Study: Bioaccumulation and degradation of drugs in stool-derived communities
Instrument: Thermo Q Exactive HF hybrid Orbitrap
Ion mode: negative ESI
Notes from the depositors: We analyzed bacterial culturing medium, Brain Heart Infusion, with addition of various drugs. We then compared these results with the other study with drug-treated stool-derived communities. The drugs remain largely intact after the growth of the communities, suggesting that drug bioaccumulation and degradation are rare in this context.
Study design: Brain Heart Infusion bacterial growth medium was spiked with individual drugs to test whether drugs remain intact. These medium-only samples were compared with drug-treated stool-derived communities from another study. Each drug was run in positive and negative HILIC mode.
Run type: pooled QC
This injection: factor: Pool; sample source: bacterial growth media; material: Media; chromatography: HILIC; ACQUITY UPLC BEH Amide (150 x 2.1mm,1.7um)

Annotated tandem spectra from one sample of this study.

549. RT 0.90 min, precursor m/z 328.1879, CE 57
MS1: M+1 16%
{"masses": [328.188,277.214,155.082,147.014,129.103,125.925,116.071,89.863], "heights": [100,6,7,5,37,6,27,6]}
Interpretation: Ion formula C15H26N3O5-; adduct and structure open.
Peak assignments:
- 328.188 = precursor
- 155.082 = C7H11N2O2-
- 129.103 = C6H13N2O-
- 116.071 = C5H10NO2-

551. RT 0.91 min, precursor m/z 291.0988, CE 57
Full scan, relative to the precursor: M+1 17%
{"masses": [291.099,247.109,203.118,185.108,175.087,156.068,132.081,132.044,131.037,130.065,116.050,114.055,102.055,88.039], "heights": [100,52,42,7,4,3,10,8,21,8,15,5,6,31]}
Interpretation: Best ion formula, uncertain: C14H15N2O5-.
Peak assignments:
- 291.099 = precursor
- 247.109 = C13H15N2O3- (loss of CO2)
- 203.118 = C12H15N2O- (loss of C2O4)
- 185.108 = C12H13N2-
- 175.087 = C10H11N2O-
- 132.081 = C9H10N-
- 132.044 = C8H6NO-
- 131.037 = C8H5NO-•
- 130.065 = C9H8N-
- 116.050 = C8H6N-
- 114.055 = C5H8NO2-
- 102.055 = C4H8NO2-
- 88.039 = C3H6NO2-

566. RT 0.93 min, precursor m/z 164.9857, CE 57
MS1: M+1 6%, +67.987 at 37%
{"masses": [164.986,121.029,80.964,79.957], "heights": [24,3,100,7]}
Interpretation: Ion C4H5O5S-, likely [M-H]- of C4H6O5S; structure open.
Peak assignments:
- 164.986 = precursor
- 80.964 = HO3S- (loss of C4H4O2)
Possible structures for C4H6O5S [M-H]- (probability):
- 5-oxooxolane-3-sulfonic acid, O=C1CC(S(=O)(=O)O)CO1: 0.20
- 5-oxooxolane-2-sulfonic acid, O=C1CCC(S(=O)(=O)O)O1: 0.10
- 2-oxooxolane-3-sulfonic acid, O=C1OCCC1S(=O)(=O)O: 0.04
- none of these: 0.66

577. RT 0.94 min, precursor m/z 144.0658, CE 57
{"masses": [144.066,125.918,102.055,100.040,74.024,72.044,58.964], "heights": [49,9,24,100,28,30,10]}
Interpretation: Ion C6H10NO3-, likely [M-H]- of C6H11NO3; structure open.
Peak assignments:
- 144.066 = precursor
- 102.055 = C4H8NO2- (loss of C2H2O)
- 100.040 = C4H6NO2- (loss of C2H4O)
- 74.024 = C2H4NO2- (loss of C4H6O)
- 72.044 = C3H6NO- (loss of C3H4O2)

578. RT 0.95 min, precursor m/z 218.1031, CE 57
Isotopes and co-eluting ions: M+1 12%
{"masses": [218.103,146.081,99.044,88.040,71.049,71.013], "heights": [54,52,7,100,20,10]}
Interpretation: [M-H]- of pantothenic acid (C9H17NO5); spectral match. OCC(C)(C)C(O)C(=O)NCCC(=O)O.
Peak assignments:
- 218.103 = precursor
- 146.081 = C6H12NO3- (loss of C3H4O2)
- 99.044 = C5H7O2-
- 88.040 = C3H6NO2-
- 71.049 = C4H7O-
- 71.013 = C3H3O2-

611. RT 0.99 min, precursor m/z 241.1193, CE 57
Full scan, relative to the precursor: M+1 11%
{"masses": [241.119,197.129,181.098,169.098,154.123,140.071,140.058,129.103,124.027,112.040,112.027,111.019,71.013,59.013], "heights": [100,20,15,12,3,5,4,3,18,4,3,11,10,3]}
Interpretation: Ion formula C11H17N2O4-; adduct and structure open.
Peak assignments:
- 241.119 = precursor
- 197.129 = C10H17N2O2- (loss of CO2)
- 181.098 = C9H13N2O2- (loss of C2H4O2)
- 169.098 = C8H13N2O2- (loss of C3H4O2)
- 154.123 = C9H16NO- (loss of C2HNO3)
- 140.071 = C7H10NO2-
- 140.058 = C6H8N2O2-•
- 129.103 = C6H13N2O-
- 124.027 = C5H4N2O2-•
- 112.040 = C5H6NO2-
- 112.027 = C4H4N2O2-•
- 111.019 = C4H3N2O2-
- 71.013 = C3H3O2-
- 59.013 = C2H3O2-

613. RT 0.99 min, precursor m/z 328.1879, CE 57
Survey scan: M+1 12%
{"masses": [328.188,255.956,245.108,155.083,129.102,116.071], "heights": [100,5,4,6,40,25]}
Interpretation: Ion formula C15H26N3O5-; adduct and structure open.
Peak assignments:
- 328.188 = precursor
- 155.083 = C7H11N2O2-
- 129.102 = C6H13N2O-
- 116.071 = C5H10NO2-

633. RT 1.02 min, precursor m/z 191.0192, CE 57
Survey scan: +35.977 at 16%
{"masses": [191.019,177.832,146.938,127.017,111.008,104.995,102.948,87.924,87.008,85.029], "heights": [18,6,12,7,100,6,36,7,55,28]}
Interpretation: [M-H]-, C6H8O7, O=C(O)CC(O)(CC(=O)O)C(=O)O, Citric acid [level 2].
Peak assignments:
- 191.019 = precursor
- 111.008 = C5H3O3- (loss of CH4O4)
- 87.008 = C3H3O3-
- 85.029 = C4H5O2-

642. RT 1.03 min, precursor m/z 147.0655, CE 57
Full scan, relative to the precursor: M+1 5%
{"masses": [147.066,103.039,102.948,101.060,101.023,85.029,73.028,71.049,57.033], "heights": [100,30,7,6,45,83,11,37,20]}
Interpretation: Ion formula C6H11O4-; adduct and structure open.
Peak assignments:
- 147.066 = precursor
- 103.039 = C4H7O3- (loss of C2H4O)
- 101.060 = C5H9O2- (loss of CH2O2)
- 101.023 = C4H5O3- (loss of C2H6O)
- 85.029 = C4H5O2- (loss of C2H6O2)
- 73.028 = C3H5O2- (loss of C3H6O2)
- 71.049 = C4H7O- (loss of C2H4O3)
- 57.033 = C3H5O- (loss of C3H6O3)

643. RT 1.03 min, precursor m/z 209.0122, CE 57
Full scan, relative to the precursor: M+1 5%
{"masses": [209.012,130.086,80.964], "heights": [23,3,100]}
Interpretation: Ion C6H9O6S-, likely [M-H]- of C6H10O6S; structure open.
Peak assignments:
- 209.012 = precursor
- 80.964 = HO3S-

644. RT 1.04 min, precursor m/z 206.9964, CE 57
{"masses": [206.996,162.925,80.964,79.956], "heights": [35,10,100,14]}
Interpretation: Ion C6H7O6S-, likely [M-H]- of C6H8O6S; structure open.
Peak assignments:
- 206.996 = precursor
- 80.964 = HO3S-
Possible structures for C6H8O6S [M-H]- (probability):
- 2-(2,5-dioxooxolan-3-yl)ethanesulfonic acid, O=C1CC(CCS(=O)(=O)O)C(=O)O1: 0.10
- hydroxy-[5-(hydroxymethyl)furan-2-yl]methanesulfonic acid, O=S(=O)(O)C(O)c1ccc(CO)o1: 0.06
- none of these: 0.84

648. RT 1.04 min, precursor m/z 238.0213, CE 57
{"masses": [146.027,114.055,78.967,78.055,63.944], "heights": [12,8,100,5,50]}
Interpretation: Ion C7H12NO4S2-, likely [M-H]- of C7H13NO4S2; structure open.
Peak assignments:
- 146.027 = C5H8NO2S- (loss of C2H4O2S)
- 114.055 = C5H8NO2-
- 78.967 = CH3S2-
- 78.055 = C2H8NO2-
Possible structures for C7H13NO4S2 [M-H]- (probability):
- CSSCC(NC(=O)C(C)O)C(=O)O (in silico): 0.08
- CSSCC(NC(C)C(=O)O)C(=O)O (in silico): 0.07
- none of these: 0.85

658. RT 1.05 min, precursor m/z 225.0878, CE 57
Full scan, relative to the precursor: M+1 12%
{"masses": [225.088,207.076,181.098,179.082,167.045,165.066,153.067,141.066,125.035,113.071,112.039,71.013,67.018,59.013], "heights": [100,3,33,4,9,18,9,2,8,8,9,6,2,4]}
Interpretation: Ion formula C10H13N2O4-; adduct and structure open.
Peak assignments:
- 225.088 = precursor
- 207.076 = C10H11N2O3- (loss of H2O)
- 181.098 = C9H13N2O2- (loss of CO2)
- 179.082 = C9H11N2O2- (loss of CH2O2)
- 167.045 = C7H7N2O3- (loss of C3H6O)
- 165.066 = C8H9N2O2- (loss of C2H4O2)
- 153.067 = C7H9N2O2- (loss of C3H4O2)
- 141.066 = C6H9N2O2- (loss of C4H4O2)
- 125.035 = C5H5N2O2-
- 113.071 = C5H9N2O-
- 112.039 = C5H6NO2-
- 71.013 = C3H3O2-
- 67.018 = C4H3O-
- 59.013 = C2H3O2-

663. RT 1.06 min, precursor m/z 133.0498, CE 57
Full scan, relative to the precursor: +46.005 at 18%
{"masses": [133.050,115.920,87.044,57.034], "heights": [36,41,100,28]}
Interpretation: Ion formula C5H9O4-; adduct and structure open.
Peak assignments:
- 133.050 = precursor
- 87.044 = C4H7O2- (loss of CH2O2)
- 57.034 = C3H5O- (loss of C2H4O3)

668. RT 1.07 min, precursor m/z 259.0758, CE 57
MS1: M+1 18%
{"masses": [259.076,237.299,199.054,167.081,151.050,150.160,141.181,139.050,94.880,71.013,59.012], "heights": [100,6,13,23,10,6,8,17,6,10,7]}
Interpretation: Ion formula C10H15N2O4S-; adduct and structure open.
Peak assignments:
- 259.076 = precursor
- 199.054 = C8H11N2O2S- (loss of C2H4O2)
- 167.081 = C8H11N2O2- (loss of C2H4O2S)
- 151.050 = C7H7N2O2-
- 139.050 = C6H7N2O2-
- 71.013 = C3H3O2-
- 59.012 = C2H3O2-

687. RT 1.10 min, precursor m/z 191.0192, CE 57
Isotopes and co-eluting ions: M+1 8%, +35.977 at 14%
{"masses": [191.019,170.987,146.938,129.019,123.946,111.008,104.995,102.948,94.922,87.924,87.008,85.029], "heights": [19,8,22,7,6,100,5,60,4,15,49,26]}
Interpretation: Level 2: Citric acid | C6H8O7 | [M-H]- | O=C(O)CC(O)(CC(=O)O)C(=O)O Isomers are not excluded.
Peak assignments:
- 191.019 = precursor
- 129.019 = C5H5O4- (loss of CH2O3)
- 111.008 = C5H3O3- (loss of CH4O4)
- 87.008 = C3H3O3-
- 85.029 = C4H5O2-

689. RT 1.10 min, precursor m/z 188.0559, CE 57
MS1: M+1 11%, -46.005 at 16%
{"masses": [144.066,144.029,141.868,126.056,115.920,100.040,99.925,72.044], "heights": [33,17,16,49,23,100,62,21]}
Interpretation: Ion formula C7H10NO5-; adduct and structure open.
Peak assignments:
- 144.066 = C6H10NO3- (loss of CO2)
- 144.029 = C5H6NO4- (loss of C2H4O)
- 126.056 = C6H8NO2- (loss of CH2O3)
- 100.040 = C4H6NO2- (loss of C3H4O3)
- 72.044 = C3H6NO-

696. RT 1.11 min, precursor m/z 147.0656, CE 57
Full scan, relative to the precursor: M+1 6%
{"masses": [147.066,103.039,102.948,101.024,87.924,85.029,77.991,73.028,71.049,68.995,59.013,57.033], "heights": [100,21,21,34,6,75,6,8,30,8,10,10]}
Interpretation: Best ion formula, uncertain: C6H11O4-.
Peak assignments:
- 147.066 = precursor
- 103.039 = C4H7O3- (loss of C2H4O)
- 101.024 = C4H5O3- (loss of C2H6O)
- 85.029 = C4H5O2- (loss of C2H6O2)
- 73.028 = C3H5O2- (loss of C3H6O2)
- 71.049 = C4H7O- (loss of C2H4O3)
- 59.013 = C2H3O2- (loss of C4H8O2)
- 57.033 = C3H5O- (loss of C3H6O3)

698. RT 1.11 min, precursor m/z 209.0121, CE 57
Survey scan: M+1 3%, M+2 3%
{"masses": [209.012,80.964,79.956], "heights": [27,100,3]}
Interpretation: Ion C6H9O6S-, likely [M-H]- of C6H10O6S; structure open.
Peak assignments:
- 209.012 = precursor
- 80.964 = HO3S-

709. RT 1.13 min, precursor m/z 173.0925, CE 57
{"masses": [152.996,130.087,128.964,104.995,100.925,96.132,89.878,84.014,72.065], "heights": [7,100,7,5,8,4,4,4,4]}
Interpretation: Ion C7H13N2O3-, likely [M-H]- of C7H14N2O3; structure open.
Peak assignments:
- 130.087 = C6H12NO2- (loss of HNCO)

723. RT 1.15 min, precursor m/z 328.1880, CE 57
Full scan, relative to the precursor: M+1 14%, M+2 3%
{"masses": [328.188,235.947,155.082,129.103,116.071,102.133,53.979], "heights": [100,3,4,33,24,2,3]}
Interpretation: Ion formula C15H26N3O5-; adduct and structure open.
Peak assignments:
- 328.188 = precursor
- 155.082 = C7H11N2O2-
- 129.103 = C6H13N2O-
- 116.071 = C5H10NO2-

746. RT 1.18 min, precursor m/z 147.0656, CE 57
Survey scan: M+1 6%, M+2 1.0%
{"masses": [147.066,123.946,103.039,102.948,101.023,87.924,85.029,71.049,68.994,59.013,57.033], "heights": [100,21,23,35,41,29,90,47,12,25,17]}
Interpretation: Best ion formula, uncertain: C6H11O4-.
Peak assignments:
- 147.066 = precursor
- 103.039 = C4H7O3- (loss of C2H4O)
- 101.023 = C4H5O3- (loss of C2H6O)
- 85.029 = C4H5O2- (loss of C2H6O2)
- 71.049 = C4H7O- (loss of C2H4O3)
- 59.013 = C2H3O2- (loss of C4H8O2)
- 57.033 = C3H5O- (loss of C3H6O3)

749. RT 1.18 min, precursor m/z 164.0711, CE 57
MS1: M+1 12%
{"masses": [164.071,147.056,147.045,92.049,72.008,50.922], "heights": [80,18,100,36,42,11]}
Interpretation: Ion formula C9H10NO2-; adduct and structure open.
Peak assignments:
- 164.071 = precursor
- 147.045 = C9H7O2- (loss of NH3)
- 92.049 = C6H6N- (loss of C3H4O2)
- 72.008 = C2H2NO2- (loss of C7H8)

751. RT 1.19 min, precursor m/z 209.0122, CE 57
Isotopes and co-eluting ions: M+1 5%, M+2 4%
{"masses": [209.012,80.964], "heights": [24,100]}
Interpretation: Ion C6H9O6S-, likely [M-H]- of C6H10O6S; structure open.
Peak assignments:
- 209.012 = precursor
- 80.964 = HO3S-

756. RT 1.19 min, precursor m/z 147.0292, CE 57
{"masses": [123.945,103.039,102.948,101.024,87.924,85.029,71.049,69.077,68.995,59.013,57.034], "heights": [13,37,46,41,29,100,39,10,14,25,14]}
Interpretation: Ion formula C5H7O5-; adduct and structure open.
Peak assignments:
- 103.039 = C4H7O3- (loss of CO2)
- 101.024 = C4H5O3- (loss of CH2O2)
- 85.029 = C4H5O2- (loss of CH2O3)
- 59.013 = C2H3O2- (loss of C3H4O3)
- 57.034 = C3H5O- (loss of C2H2O4)

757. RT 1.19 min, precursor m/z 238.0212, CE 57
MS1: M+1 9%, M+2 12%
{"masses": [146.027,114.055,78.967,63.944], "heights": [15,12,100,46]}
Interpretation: Ion C7H12NO4S2-, likely [M-H]- of C7H13NO4S2; structure open.
Peak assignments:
- 146.027 = C5H8NO2S- (loss of C2H4O2S)
- 114.055 = C5H8NO2-
- 78.967 = CH3S2-
Possible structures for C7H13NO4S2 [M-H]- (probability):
- CSSCC(NC(=O)C(C)O)C(=O)O (in silico): 0.08
- CSSCC(NC(C)C(=O)O)C(=O)O (in silico): 0.07
- none of these: 0.85

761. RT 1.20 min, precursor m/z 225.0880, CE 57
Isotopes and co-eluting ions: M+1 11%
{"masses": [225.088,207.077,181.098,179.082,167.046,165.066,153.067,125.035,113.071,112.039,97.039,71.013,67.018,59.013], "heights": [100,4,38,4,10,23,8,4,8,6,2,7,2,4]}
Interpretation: Ion formula C10H13N2O4-; adduct and structure open. Likely class: Carboxylic acids and derivatives.
Peak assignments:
- 225.088 = precursor
- 207.077 = C10H11N2O3- (loss of H2O)
- 181.098 = C9H13N2O2- (loss of CO2)
- 179.082 = C9H11N2O2- (loss of CH2O2)
- 167.046 = C7H7N2O3- (loss of C3H6O)
- 165.066 = C8H9N2O2- (loss of C2H4O2)
- 153.067 = C7H9N2O2- (loss of C3H4O2)
- 125.035 = C5H5N2O2-
- 113.071 = C5H9N2O-
- 112.039 = C5H6NO2-
- 97.039 = C4H5N2O-
- 71.013 = C3H3O2-
- 67.018 = C4H3O-
- 59.013 = C2H3O2-

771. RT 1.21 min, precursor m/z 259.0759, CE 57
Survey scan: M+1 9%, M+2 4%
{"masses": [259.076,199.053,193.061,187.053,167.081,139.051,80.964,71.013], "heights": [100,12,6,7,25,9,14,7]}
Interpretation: Ion formula C10H15N2O4S-; adduct and structure open.
Peak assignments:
- 259.076 = precursor
- 199.053 = C8H11N2O2S- (loss of C2H4O2)
- 193.061 = C9H9N2O3- (loss of CH6OS)
- 187.053 = C7H11N2O2S- (loss of C3H4O2)
- 167.081 = C8H11N2O2- (loss of C2H4O2S)
- 139.051 = C6H7N2O2-
- 80.964 = HO3S-
- 71.013 = C3H3O2-

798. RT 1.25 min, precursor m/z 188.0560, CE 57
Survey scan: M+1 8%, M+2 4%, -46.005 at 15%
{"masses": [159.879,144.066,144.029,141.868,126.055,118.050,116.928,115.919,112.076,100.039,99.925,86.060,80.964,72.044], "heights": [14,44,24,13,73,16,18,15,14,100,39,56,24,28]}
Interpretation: Ion formula C7H10NO5-; adduct and structure open.
Peak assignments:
- 144.066 = C6H10NO3- (loss of CO2)
- 144.029 = C5H6NO4- (loss of C2H4O)
- 126.055 = C6H8NO2- (loss of CH2O3)
- 118.050 = C4H8NO3- (loss of C3H2O2)
- 100.039 = C4H6NO2- (loss of C3H4O3)
- 86.060 = C4H8NO-
- 72.044 = C3H6NO-

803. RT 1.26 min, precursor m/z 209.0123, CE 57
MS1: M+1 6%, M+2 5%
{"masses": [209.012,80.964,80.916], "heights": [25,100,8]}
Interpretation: Ion C6H9O6S-, likely [M-H]- of C6H10O6S; structure open.
Peak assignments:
- 209.012 = precursor
- 80.964 = HO3S-
Possible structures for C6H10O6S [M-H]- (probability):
- CCOC(=O)C(=O)CCS(=O)(=O)O (in silico): 0.08
- 1-methoxy-1,4-dioxopentane-3-sulfonic acid, COC(=O)CC(C(C)=O)S(=O)(=O)O: 0.03
- none of these: 0.89

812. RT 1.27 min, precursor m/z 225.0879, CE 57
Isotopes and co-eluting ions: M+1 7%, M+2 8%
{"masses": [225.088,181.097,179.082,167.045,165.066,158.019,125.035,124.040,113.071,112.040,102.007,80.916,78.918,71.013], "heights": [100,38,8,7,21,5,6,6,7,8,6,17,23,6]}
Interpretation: Ion formula C10H13N2O4-; adduct and structure open.
Peak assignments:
- 225.088 = precursor
- 181.097 = C9H13N2O2- (loss of CO2)
- 179.082 = C9H11N2O2- (loss of CH2O2)
- 167.045 = C7H7N2O3- (loss of C3H6O)
- 165.066 = C8H9N2O2- (loss of C2H4O2)
- 125.035 = C5H5N2O2-
- 124.040 = C6H6NO2-
- 113.071 = C5H9N2O-
- 112.040 = C5H6NO2-
- 71.013 = C3H3O2-

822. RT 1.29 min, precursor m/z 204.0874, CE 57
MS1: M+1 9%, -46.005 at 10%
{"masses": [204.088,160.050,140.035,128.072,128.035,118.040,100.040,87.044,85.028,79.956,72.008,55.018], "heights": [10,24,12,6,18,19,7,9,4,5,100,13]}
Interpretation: Ion formula C8H14NO5-; adduct and structure open.
Peak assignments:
- 204.088 = precursor
- 140.035 = C6H6NO3- (loss of C2H8O2)
- 128.072 = C6H10NO2- (loss of C2H4O3)
- 128.035 = C5H6NO3- (loss of C3H8O2)
- 100.040 = C4H6NO2-
- 87.044 = C4H7O2-
- 85.028 = C4H5O2-
- 72.008 = C2H2NO2-
- 55.018 = C3H3O-

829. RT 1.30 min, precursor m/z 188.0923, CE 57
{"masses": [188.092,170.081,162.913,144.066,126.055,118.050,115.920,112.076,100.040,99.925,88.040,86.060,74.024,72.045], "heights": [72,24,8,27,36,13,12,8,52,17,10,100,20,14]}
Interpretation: Ion C8H14NO4-, likely [M-H]- of C8H15NO4; structure open.
Peak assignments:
- 188.092 = precursor
- 170.081 = C8H12NO3- (loss of H2O)
- 144.066 = C6H10NO3- (loss of C2H4O)
- 126.055 = C6H8NO2- (loss of C2H6O2)
- 118.050 = C4H8NO3- (loss of C4H6O)
- 112.076 = C6H10NO- (loss of C2H4O3)
- 100.040 = C4H6NO2- (loss of C4H8O2)
- 88.040 = C3H6NO2-
- 86.060 = C4H8NO-
- 74.024 = C2H4NO2-
- 72.045 = C3H6NO-
Possible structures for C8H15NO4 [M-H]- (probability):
- 2 -(Butylamido)-4-hydroxybutanoic acid, CCCC(=O)NC(CCO)C(=O)O: 0.19
- 4-hydroxy-2-(2-methylpropanoylamino)butanoic acid, CC(C)C(=O)NC(CCO)C(=O)O (in silico): 0.03
- none of these: 0.78
